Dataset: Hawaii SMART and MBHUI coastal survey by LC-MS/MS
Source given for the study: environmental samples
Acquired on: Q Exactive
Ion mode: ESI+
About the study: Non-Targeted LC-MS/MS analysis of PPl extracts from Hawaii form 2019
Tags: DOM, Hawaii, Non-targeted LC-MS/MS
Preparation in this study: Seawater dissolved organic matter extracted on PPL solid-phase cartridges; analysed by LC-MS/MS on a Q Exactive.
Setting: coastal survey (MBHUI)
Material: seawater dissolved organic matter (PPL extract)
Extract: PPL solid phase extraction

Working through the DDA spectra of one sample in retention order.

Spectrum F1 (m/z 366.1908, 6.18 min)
major (above 40% of base peak): 285.1488 [C18H21O3+ loss of CH7NO3], 303.1596 [C18H23O4+ loss of CH5NO2], 331.1543 [C19H23O5+ loss of H2O + NH3], 349.1650 [C19H25O6+ loss of NH3], 366.1948 [C19H28NO6+ precursor]
moderate (10-40%): 171.1167 [C13H15+ loss of C6H13NO6], 243.1388 [C16H19O2+ loss of C3H9NO4], 257.1539 [C17H21O2+ loss of C2H7NO4], 267.1383 [C18H19O2+ loss of CH9NO4], 271.1333 [C17H19O3+ loss of C2H9NO3], 289.1444 [C17H21O4+ loss of C2H7NO2], 303.1227 [C17H19O5+ loss of C2H9NO], 313.1437 [C19H21O4+ loss of 2 H2O + NH3], 313.1805, 331.1179, 331.1906, 348.1859, 349.1277
Call: Likely formula C19H24O6 ([M+NH4]+, ion C19H28NO6+).

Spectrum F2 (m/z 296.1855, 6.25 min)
major (above 40% of base peak): 81.0705 [C6H9+], 107.0859 [C8H11+ loss of C8H15NO4], 109.0652 [C7H9O+ loss of C9H17NO3], 170.1176 [C9H16NO2+ loss of C7H10O2]
moderate (10-40%): 79.0549 [C6H7+], 109.1015 [C8H13+ loss of C8H13NO4], 125.0963 [C8H13O+ loss of C8H13NO3], 152.1070 [C9H14NO+ loss of C7H12O3], 153.0911 [C9H13O2+ loss of C7H13NO2], 188.1282 [C9H18NO3+ loss of C7H8O], 296.1850 [C16H26NO4+ precursor]
minor (below 10%): 100.0398 [C4H6NO2+ loss of C12H20O2], 111.0444 [C6H7O2+ loss of C10H19NO2], 124.1123 [C8H14N+ loss of C8H12O4], 135.0806 [C9H11O+ loss of C7H15NO3], 138.0914 [C8H12NO+ loss of C8H14O3], 164.1072 [C10H14NO+ loss of C6H12O3], 279.1572
Call: The ion is C16H26NO4+.

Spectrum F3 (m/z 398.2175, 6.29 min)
major (above 40% of base peak): 131.0707 [C6H11O3+], 299.1641 [C19H23O3+ loss of CH9NO4], 317.1382, 317.1752 [C19H25O4+ loss of CH7NO3], 335.1493 [C18H23O6+ loss of C2H9NO], 345.1701 [C20H25O5+ loss of 2 H2O + NH3], 363.1429, 363.1811 [C20H27O6+ loss of H2O + NH3], 381.1538, 381.1919 [C20H29O7+ loss of NH3]
moderate (10-40%): 257.1535 [C17H21O2+ loss of C3H11NO5], 271.1348, 289.1439 [C17H21O4+ loss of C3H11NO3], 299.1282 [C18H19O4+ loss of C2H13NO3], 321.1704 [C18H25O5+ loss of C2H7NO2], 327.1595 [C20H23O4+ loss of H9NO3], 335.1855 [C19H27O5+ loss of CH5NO2], 345.1330
Call: Likely formula C20H28O7 ([M+NH4]+, ion C20H32NO7+).

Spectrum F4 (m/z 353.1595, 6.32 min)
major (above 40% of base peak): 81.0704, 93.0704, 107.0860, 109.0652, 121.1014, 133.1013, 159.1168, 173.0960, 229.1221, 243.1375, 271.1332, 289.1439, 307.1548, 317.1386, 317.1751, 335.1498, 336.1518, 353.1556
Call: No confident match or formula.

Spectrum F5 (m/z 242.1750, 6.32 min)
major (above 40% of base peak): 161.1325 [C12H17+ loss of CH7NO3], 179.1431 [C12H19O+ loss of CH5NO2], 189.1275 [C13H17O+ loss of 2 H2O + NH3]
moderate (10-40%): 81.0705 [C6H9+ loss of C7H15NO3], 95.0861 [C7H11+ loss of C6H13NO3], 105.0703 [C8H9+ loss of C5H15NO3], 119.0858 [C9H11+ loss of C4H13NO3], 121.1014 [C9H13+ loss of C4H11NO3], 123.0807 [C8H11O+ loss of C5H13NO2], 133.1014 [C10H13+ loss of C3H11NO3], 135.1171 [C10H15+ loss of C3H9NO3], 137.1326 [C10H17+ loss of C3H7NO3], 147.1168 [C11H15+ loss of C2H9NO3], 171.1168 [C13H15+ loss of H9NO3], 207.1380 [C13H19O2+ loss of H2O + NH3], 225.1486 [C13H21O3+ loss of NH3]
minor (below 10%): 93.0704 [C7H9+ loss of C6H15NO3], 97.0653 [C6H9O+ loss of C7H15NO2]
Call: The ion is C13H24NO3+.

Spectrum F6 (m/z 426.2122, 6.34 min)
major (above 40% of base peak): 215.1275 [C11H19O4+], 345.1702 [C20H25O5+ loss of CH7NO3], 373.1642, 391.1763 [C21H27O7+ loss of H2O + NH3], 409.1910
moderate (10-40%): 107.0858 [C8H11+], 229.1228 [C15H17O2+ loss of C6H15NO6], 257.1534 [C17H21O2+ loss of C4H11NO6], 285.1488 [C18H21O3+ loss of C3H11NO5], 299.1644 [C19H23O3+ loss of C2H9NO5], 317.1752 [C19H25O4+ loss of C2H7NO4], 327.1591 [C20H23O4+ loss of CH9NO4], 331.1540 [C19H23O5+ loss of C2H9NO3], 355.1530, 363.1453 [C19H23O7+ loss of C2H9NO], 363.1813 [C20H27O6+ loss of CH5NO2], 391.1365, 408.2325
Call: Likely formula C21H28O8 ([M+NH4]+, ion C21H32NO8+).

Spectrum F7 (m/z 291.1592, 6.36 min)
major (above 40% of base peak): 107.0858 [C8H11+ loss of C9H12O4], 145.1011 [C11H13+ loss of C6H10O4], 157.1012 [C12H13+ loss of C5H10O4], 159.1169 [C12H15+ loss of C5H8O4], 185.1325 [C14H17+ loss of C3H6O4], 231.1371, 245.1532, 255.1381 [C17H19O2+ loss of 2 H2O], 273.1492 [C17H21O3+ loss of H2O], 291.1602 [C17H23O4+ precursor]
moderate (10-40%): 131.0855 [C10H11+ loss of C7H12O4], 135.0805 [C9H11O+ loss of C8H12O3], 163.0753 [C10H11O2+ loss of C7H12O2], 171.1171 [C13H15+ loss of C4H8O4], 185.0960 [C13H13O+ loss of C4H10O3], 227.1429 [C16H19O+ loss of CH2O2 + H2O], 245.1158, 273.1143
Call: The ion is C17H23O4+.

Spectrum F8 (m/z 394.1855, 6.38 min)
major (above 40% of base peak): 164.1070 [C10H14NO+]
moderate (10-40%): 137.0599 [C8H9O2+], 179.0702 [C10H11O3+], 210.1126 [C11H16NO3+ loss of C9H12O4], 313.1430, 330.1733, 331.1540, 341.1378, 341.1751, 348.1811 [C19H26NO5+ loss of CH2O2], 359.1483, 359.1861, 376.1775 [C20H26NO6+ loss of H2O], 377.1589
minor (below 10%): 93.0706 [C7H9+], 285.1487 [C18H21O3+ loss of C2H7NO4], 313.1802, 377.1980
Call: The ion is C20H28NO7+.

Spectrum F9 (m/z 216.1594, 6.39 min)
major (above 40% of base peak): 121.1014 [C9H13+ loss of C2H9NO3], 139.1118 [C9H15O+ loss of C2H7NO2], 184.1333 [C10H18NO2+ loss of CH4O]
moderate (10-40%): 81.0705 [C6H9+ loss of C5H13NO3], 93.0704 [C7H9+ loss of C4H13NO3], 138.1278 [C9H16N+ loss of C2H6O3], 149.0961 [C10H13O+ loss of CH9NO2], 156.1383 [C9H18NO+ loss of C2H4O2], 166.1227 [C10H16NO+ loss of CH6O2]
minor (below 10%): 79.0548 [C6H7+ loss of C5H15NO3], 95.0860 [C7H11+ loss of C4H11NO3], 97.0653 [C6H9O+ loss of C5H13NO2], 97.1016 [C7H13+ loss of C4H9NO3], 107.0859 [C8H11+ loss of C3H11NO3], 111.1171 [C8H15+ loss of C3H7NO3], 131.0857 [C10H11+ loss of CH11NO3], 167.1067 [C10H15O2+ loss of CH7NO]
Call: Likely formula C11H21NO3 ([M+H]+, ion C11H22NO3+). Likely class: Fatty Acyls.

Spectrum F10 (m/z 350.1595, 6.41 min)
major (above 40% of base peak): 164.1071 [C10H14NO+ loss of C8H10O5], 304.1544 [C17H22NO4+ loss of CH2O2]
moderate (10-40%): 179.0704 [C10H11O3+ loss of C8H13NO3], 210.1126 [C11H16NO3+ loss of C7H8O3], 315.1590, 333.1698
minor (below 10%): 85.0291 [C4H5O2+], 113.0601 [C6H9O2+], 121.0649 [C8H9O+], 137.0598 [C8H9O2+], 269.1534, 287.1641, 297.1489, 315.1224, 332.1541, 332.1867, 333.1325, 350.1627 [C18H24NO6+ precursor]
Call: Likely formula C18H23NO6 ([M+H]+, ion C18H24NO6+).

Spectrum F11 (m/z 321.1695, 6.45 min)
major (above 40% of base peak): 257.1537 [C17H21O2+ loss of CH2O2 + H2O], 275.1648 [C17H23O3+ loss of CH2O2], 285.1490 [C18H21O3+ loss of 2 H2O], 303.1595 [C18H23O4+ loss of H2O], 321.1701 [C18H25O5+ precursor]
moderate (10-40%): 107.0858 [C8H11+], 119.0857 [C9H11+], 143.0856 [C11H11+ loss of C7H14O5], 145.1013 [C11H13+ loss of C7H12O5], 157.1012 [C12H13+ loss of C6H12O5], 159.1170 [C12H15+ loss of C6H10O5], 171.1167 [C13H15+ loss of C5H10O5], 173.1326 [C13H17+ loss of C5H8O5], 187.1116 [C13H15O+ loss of C5H10O4], 197.1327 [C15H17+ loss of C3H8O5], 229.1225 [C15H17O2+ loss of C3H8O3], 243.1376, 261.1483
Call: Likely formula C18H24O5 ([M+H]+, ion C18H25O5+).

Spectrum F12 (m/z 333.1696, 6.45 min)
major (above 40% of base peak): 269.1538 [C18H21O2+ loss of CH2O2 + H2O], 287.1644 [C18H23O3+ loss of CH2O2], 315.1591 [C19H23O4+ loss of H2O], 333.1694 [C19H25O5+ precursor]
moderate (10-40%): 93.0703 [C7H9+], 95.0859 [C7H11+], 107.0860 [C8H11+], 119.0859 [C9H11+], 133.1012 [C10H13+], 145.1010 [C11H13+ loss of C8H12O5], 157.1013 [C12H13+ loss of C7H12O5], 159.1172 [C12H15+ loss of C7H10O5], 171.1168 [C13H15+ loss of C6H10O5], 213.1273 [C15H17O+ loss of C4H8O4], 241.1215, 241.1585 [C17H21O+ loss of C2H4O4], 297.1486 [C19H21O3+ loss of 2 H2O], 315.1959
Call: The ion is C19H25O5+.

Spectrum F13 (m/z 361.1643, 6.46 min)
major (above 40% of base peak): 361.1635 [C20H25O6+ precursor]
moderate (10-40%): 105.0703 [C8H9+], 107.0861 [C8H11+], 119.0860 [C9H11+], 135.0807 [C9H11O+], 145.1015 [C11H13+], 157.1012 [C12H13+], 171.1166 [C13H15+ loss of C7H10O6], 173.0964 [C12H13O+ loss of C8H12O5], 211.1490 [C16H19+ loss of C4H6O6], 251.1432 [C18H19O+ loss of C2H6O5], 255.1375, 269.1541 [C18H21O2+ loss of C2H4O4], 297.1490 [C19H21O3+ loss of CH2O2 + H2O], 315.1596 [C19H23O4+ loss of CH2O2], 325.1443 [C20H21O4+ loss of 2 H2O], 343.1545 [C20H23O5+ loss of H2O], 343.1917
Call: The ion is C20H25O6+.

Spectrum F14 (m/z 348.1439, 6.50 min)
major (above 40% of base peak): 164.1071 [C10H14NO+ loss of C8H8O5]
moderate (10-40%): 139.0390 [C7H7O3+], 302.1392 [C17H20NO4+ loss of CH2O2], 320.1492 [C17H22NO5+ loss of CO]
minor (below 10%): 121.0650 [C8H9O+], 149.0835, 162.0909 [C10H12NO+ loss of C8H10O5], 190.0857, 289.2201, 330.1737
Call: The ion is C18H22NO6+.

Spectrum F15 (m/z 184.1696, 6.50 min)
major (above 40% of base peak): 81.0705 [C6H9+ loss of C5H13NO], 83.0862 [C6H11+ loss of C5H11NO], 93.0704 [C7H9+ loss of C4H13NO], 97.0653 [C6H9O+ loss of C5H13N], 100.0762 [C5H10NO+ loss of C6H12], 107.0859 [C8H11+ loss of C3H11NO], 121.1015 [C9H13+ loss of C2H9NO], 138.1278 [C9H16N+ loss of C2H6O], 139.1118 [C9H15O+ loss of C2H7N], 149.1326 [C11H17+ loss of H2O + NH3], 167.1430 [C11H19O+ loss of NH3], 184.1696 [C11H22NO+ precursor]
moderate (10-40%): 86.0606 [C4H8NO+ loss of C7H14], 95.0860 [C7H11+ loss of C4H11NO], 97.1017 [C7H13+ loss of C4H9NO], 109.1016 [C8H13+ loss of C3H9NO], 111.0808 [C7H11O+ loss of C4H11N], 114.0916 [C6H12NO+ loss of C5H10]
Call: The ion is C11H22NO+.
Possible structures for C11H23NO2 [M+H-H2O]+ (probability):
- 3-hydroxyundecanamide, CCCCCCCCC(O)CC(N)=O 5%
- other 95%

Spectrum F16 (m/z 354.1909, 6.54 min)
major (above 40% of base peak): 273.1491 [C17H21O3+ loss of CH7NO3], 291.1588, 301.1438 [C18H21O4+ loss of 2 H2O + NH3], 319.1544 [C18H23O5+ loss of H2O + NH3], 337.1649 [C18H25O6+ loss of NH3]
moderate (10-40%): 99.0446 [C5H7O2+], 107.0859 [C8H11+], 119.0860 [C9H11+], 149.0962 [C10H13O+], 163.1334 [C8H19O3+ loss of C10H9NO3], 231.1378 [C15H19O2+ loss of C3H9NO4], 245.1535 [C16H21O2+ loss of C2H7NO4], 255.1379 [C17H19O2+ loss of CH9NO4], 259.1340 [C16H19O3+ loss of C2H9NO3], 301.1802, 319.1909, 337.1279, 354.1946 [C18H28NO6+ precursor]
Call: Likely formula C18H24O6 ([M+NH4]+, ion C18H28NO6+).

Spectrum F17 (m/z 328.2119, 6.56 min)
major (above 40% of base peak): 140.1071 [C8H14NO+ loss of C9H16O4]
moderate (10-40%): 95.0861 [C7H11+], 119.0858 [C9H11+], 147.0805 [C10H11O+ loss of C7H19NO4], 154.1227 [C9H16NO+ loss of C8H14O4], 158.1176 [C8H16NO2+ loss of C9H14O3], 166.0989 [C10H14O2+•]
minor (below 10%): 97.1017 [C7H13+], 105.0702 [C8H9+], 123.0807 [C8H11O+], 165.0912 [C10H13O2+ loss of C7H17NO3], 172.1330 [C9H18NO2+ loss of C8H12O3], 233.1173 [C14H17O3+ loss of C3H13NO2], 247.1331, 265.1433 [C15H21O4+ loss of C2H9NO], 292.1910 [C17H26NO3+ loss of 2 H2O], 293.1382, 311.1487
Call: The ion is C17H30NO5+.

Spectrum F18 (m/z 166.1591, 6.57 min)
major (above 40% of base peak): 166.1591 [C11H20N+ precursor]
moderate (10-40%): 81.0705 [C6H9+ loss of C5H11N], 93.0704 [C7H9+ loss of C4H11N]
minor (below 10%): 79.0549 [C6H7+ loss of C5H13N], 82.0659 [C5H8N+ loss of C6H12], 84.0813 [C5H10N+ loss of C6H10], 95.0860 [C7H11+ loss of C4H9N], 96.0813 [C6H10N+ loss of C5H10], 107.0860 [C8H11+ loss of C3H9N], 110.0968 [C7H12N+ loss of C4H8], 120.0809, 120.0893, 121.1013 [C9H13+ loss of C2H7N], 123.0807, 124.1124 [C8H14N+ loss of C3H6], 138.0912, 138.1277 [C9H16N+ loss of C2H4], 149.1325 [C11H17+ loss of NH3]
Call: The ion is C11H20N+. May be an in-source fragment.

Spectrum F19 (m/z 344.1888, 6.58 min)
major (above 40% of base peak): 83.0498 [C5H7O+], 198.1312 [C11H20NS+ loss of C6H10O4], 216.1418 [C11H22NOS+ loss of C6H8O3], 262.1472 [C12H24NO3S+ loss of C5H6O]
moderate (10-40%): 112.1124 [C7H14N+], 167.0892 [C10H15S+ loss of C7H15NO4], 244.1369 [C12H22NO2S+ loss of C5H8O2]
minor (below 10%): 81.0704 [C6H9+], 88.0221 [C3H6NS+], 93.0704 [C7H9+], 144.0843 [C7H14NS+], 157.1045 [C9H17S+ loss of C8H13NO4], 166.1589 [C11H20N+ loss of C6H10O4S], 187.1146, 200.1471 [C11H22NS+ loss of C6H8O4], 212.1652 [C12H22NO2+ loss of C5H8O2S], 309.1696, 344.1890 [C17H30NO4S+ precursor]
Call: Likely formula C17H29NO4S ([M+H]+, ion C17H30NO4S+).

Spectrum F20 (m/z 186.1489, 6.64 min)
major (above 40% of base peak): 81.0705 [C6H9+ loss of C4H11NO2]
moderate (10-40%): 85.0654 [C5H9O+ loss of C5H11NO], 91.0548 [C7H7+ loss of C3H13NO2], 109.1015 [C8H13+ loss of C2H7NO2], 123.1171 [C9H15+ loss of CH5NO2], 133.1013 [C10H13+ loss of 2 H2O + NH3], 151.1118 [C10H15O+ loss of H2O + NH3], 169.1223 [C10H17O2+ loss of NH3]
minor (below 10%): 79.0549 [C6H7+ loss of C4H13NO2], 83.0861 [C6H11+ loss of C4H9NO2], 95.0862, 105.0702 [C8H9+ loss of C2H11NO2], 107.0860 [C8H11+ loss of C2H9NO2], 186.1494 [C10H20NO2+ precursor]
Call: The ion is C10H20NO2+.

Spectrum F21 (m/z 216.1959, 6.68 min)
major (above 40% of base peak): 81.0705 [C6H9+ loss of C6H17NO2], 83.0862 [C6H11+ loss of C6H15NO2], 97.1017 [C7H13+ loss of C5H13NO2], 107.0859 [C8H11+ loss of C4H15NO2], 121.1014 [C9H13+ loss of C3H13NO2], 163.1482 [C12H19+ loss of 2 H2O + NH3], 181.1587 [C12H21O+ loss of H2O + NH3], 184.1334
moderate (10-40%): 86.0970 [C5H12N+ loss of C7H14O2], 93.0704 [C7H9+ loss of C5H17NO2], 95.0860 [C7H11+ loss of C5H15NO2], 97.0653 [C6H9O+ loss of C6H17NO], 111.0808 [C7H11O+ loss of C5H15NO], 125.0963, 128.1072 [C7H14NO+ loss of C5H12O], 139.1118 [C9H15O+ loss of C3H11NO], 170.1176, 198.1854 [C12H24NO+ loss of H2O]
Call: The ion is C12H26NO2+.

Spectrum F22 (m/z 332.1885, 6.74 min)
major (above 40% of base peak): 107.0859 [C8H11+], 169.1046 [C10H17S+ loss of C6H13NO4], 170.1176 [C9H16NO2+ loss of C7H14O2S], 198.1490 [C11H20NO2+ loss of C5H10O2S], 202.1261 [C10H20NOS+ loss of C6H10O3], 248.1317 [C11H22NO3S+ loss of C5H8O]
moderate (10-40%): 81.0705 [C6H9+], 98.0970 [C6H12N+], 109.1017 [C8H13+], 124.1123 [C8H14N+], 127.0578 [C7H11S+], 152.1071 [C9H14NO+ loss of C7H16O3S], 153.0911 [C9H13O2+ loss of C7H17NO2S], 167.0890 [C10H15S+ loss of C6H15NO4], 172.1333 [C9H18NO2+ loss of C7H12O2S], 184.1156 [C10H18NS+ loss of C6H12O4], 296.1659, 332.1886 [C16H30NO4S+ precursor]
Call: Ion formula probably C16H30NO4S+.

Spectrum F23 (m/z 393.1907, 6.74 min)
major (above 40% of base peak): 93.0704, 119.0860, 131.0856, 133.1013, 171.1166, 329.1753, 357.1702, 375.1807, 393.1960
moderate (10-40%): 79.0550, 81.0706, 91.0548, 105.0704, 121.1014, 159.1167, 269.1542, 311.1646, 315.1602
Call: Unknown.

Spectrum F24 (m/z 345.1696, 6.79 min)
major (above 40% of base peak): 345.1703 [C20H25O5+ precursor]
moderate (10-40%): 81.0705 [C6H9+], 83.0498 [C5H7O+], 95.0860 [C7H11+], 105.0706 [C8H9+], 119.0861 [C9H11+], 133.1013 [C10H13+], 145.1012 [C11H13+], 147.0803 [C10H11O+ loss of C10H14O4], 157.1012 [C12H13+ loss of C8H12O5], 171.1170 [C13H15+ loss of C7H10O5], 199.1328 [C11H19O3+ loss of C9H6O2], 217.1457, 239.1431 [C17H19O+ loss of C3H6O4], 263.1482, 281.1538 [C19H21O2+ loss of CH2O2 + H2O], 299.1649 [C19H23O3+ loss of CH2O2], 327.1600 [C20H23O4+ loss of H2O]
Call: The ion is C20H25O5+.

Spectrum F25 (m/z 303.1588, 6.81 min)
major (above 40% of base peak): 172.0240, 257.1540 [C17H21O2+ loss of CH2O2], 285.1489 [C18H21O3+ loss of H2O], 303.1593 [C18H23O4+ precursor]
moderate (10-40%): 105.0704 [C8H9+ loss of C10H14O4], 109.0654 [C7H9O+ loss of C11H14O3], 119.0860 [C9H11+ loss of C9H12O4], 145.1012 [C11H13+ loss of C7H10O4], 157.1013 [C12H13+ loss of C6H10O4], 159.1168 [C12H15+ loss of C6H8O4], 171.0211, 171.1170 [C13H15+ loss of C5H8O4], 177.0662, 197.1327 [C15H17+ loss of C3H6O4], 203.0666, 239.1431 [C17H19O+ loss of CH2O2 + H2O], 243.1377, 285.1851
Call: The ion is C18H23O4+.

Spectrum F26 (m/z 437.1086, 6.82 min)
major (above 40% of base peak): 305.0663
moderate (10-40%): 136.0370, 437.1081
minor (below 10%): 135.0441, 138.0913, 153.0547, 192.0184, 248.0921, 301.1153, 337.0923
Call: Unassigned.

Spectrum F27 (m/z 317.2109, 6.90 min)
major (above 40% of base peak): 197.1324 [C15H17+ loss of C5H12O3], 257.1280, 285.1236, 299.2010 [C20H27O2+ loss of H2O], 317.2127 [C20H29O3+ precursor]
moderate (10-40%): 93.0705 [C7H9+], 111.0807 [C7H11O+], 145.1013 [C11H13+ loss of C9H16O3], 147.0805 [C10H11O+ loss of C10H18O2], 157.1014 [C12H13+ loss of C8H16O3], 169.1014 [C13H13+ loss of C7H16O3], 171.1169 [C13H15+ loss of C7H14O3], 211.1480 [C16H19+ loss of C4H10O3], 215.1429 [C15H19O+ loss of C5H10O2], 239.1428 [C17H19O+ loss of C3H10O2], 257.1544 [C17H21O2+ loss of C3H8O], 271.1699 [C18H23O2+ loss of C2H6O], 299.1649
Call: The ion is C20H29O3+.

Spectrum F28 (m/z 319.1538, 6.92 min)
major (above 40% of base peak): 241.1223 [C16H17O2+ loss of C2H6O3], 259.1322, 301.1439 [C18H21O4+ loss of H2O], 319.1542 [C18H23O5+ precursor]
moderate (10-40%): 107.0858 [C8H11+], 123.0806 [C8H11O+ loss of C10H12O4], 131.0491 [C9H7O+ loss of C9H16O4], 145.1012 [C11H13+ loss of C7H10O5], 157.1011 [C12H13+ loss of C6H10O5], 159.1167 [C12H15+ loss of C6H8O5], 171.1168 [C13H15+ loss of C5H8O5], 199.1119 [C14H15O+ loss of C4H8O4], 213.1275 [C15H17O+ loss of C3H6O4], 227.1428 [C16H19O+ loss of C2H4O4], 255.1379 [C17H19O2+ loss of CH2O2 + H2O], 273.1491 [C17H21O3+ loss of CH2O2], 283.1334 [C18H19O3+ loss of 2 H2O], 301.1803
Call: The ion is C18H23O5+.
Possible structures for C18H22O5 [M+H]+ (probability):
- Laurycolactone A, CC1=CC(=O)C2(C)C1CC(=O)C1(C)C3C(=O)OC(C3C)C(O)C21 14%
- other 86%

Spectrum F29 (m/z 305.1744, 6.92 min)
major (above 40% of base peak): 121.0651 [C8H9O+ loss of C10H16O3], 145.1011 [C11H13+ loss of C7H12O4], 259.1693 [C17H23O2+ loss of CH2O2], 287.1647 [C18H23O3+ loss of H2O], 305.1762 [C18H25O4+ precursor]
moderate (10-40%): 143.0858 [C11H11+ loss of C7H14O4], 157.1012 [C12H13+ loss of C6H12O4], 159.1169 [C12H15+ loss of C6H10O4], 171.1167 [C13H15+ loss of C5H10O4], 185.1319, 199.1116 [C14H15O+ loss of C4H10O3], 213.1276 [C15H17O+ loss of C3H8O3], 241.1221 [C16H17O2+ loss of C2H8O2], 241.1584 [C17H21O+ loss of CH2O2 + H2O], 245.1537 [C16H21O2+ loss of C2H4O2], 259.1332 [C16H19O3+ loss of C2H6O], 269.1543 [C18H21O2+ loss of 2 H2O], 287.1285
Call: The ion is C18H25O4+.
